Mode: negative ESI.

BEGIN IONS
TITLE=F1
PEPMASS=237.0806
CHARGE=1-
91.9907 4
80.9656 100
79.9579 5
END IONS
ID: Ion C9H17O5S-, likely [M-H]- of C9H18O5S; structure open. (p = 0.96). It comes off at 157 s. CE 53.
Structure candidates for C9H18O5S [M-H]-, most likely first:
CCCCCCOC(=O)CCS(=O)(=O)O (in silico) (0.12)
not listed (0.88)
Peak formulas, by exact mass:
80.9656 HO3S-

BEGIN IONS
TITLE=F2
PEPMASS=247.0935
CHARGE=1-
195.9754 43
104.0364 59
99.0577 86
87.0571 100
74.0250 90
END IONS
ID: Composition C9H15N2O6-; not identified further. Class: Carboxylic acids and derivatives. (p = 0.96). It comes off at 372 s. CE 53.
Peak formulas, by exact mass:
74.0250 C2H4NO2-
87.0571 C3H7N2O-

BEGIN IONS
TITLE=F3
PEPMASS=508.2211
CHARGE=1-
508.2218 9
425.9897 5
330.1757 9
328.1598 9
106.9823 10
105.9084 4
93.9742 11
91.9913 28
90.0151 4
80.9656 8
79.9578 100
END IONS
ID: Formula only (level 4): C24H33F2N5O3S, [M-H]-. It comes off at 395 s. CE 53.
Peak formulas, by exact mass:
80.9656 HO3S-
508.2218 C24H32F2N5O3S- (precursor)

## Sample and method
Instrument: Thermo Q Exactive Orbitrap
Run type: pooled QC
This injection: treatment group: Quality Control; chromatography: HILIC; Merck SeQuant ZIC-HILIC (150 x 2.1 mm, 5 µm); material: Duodenum
Study: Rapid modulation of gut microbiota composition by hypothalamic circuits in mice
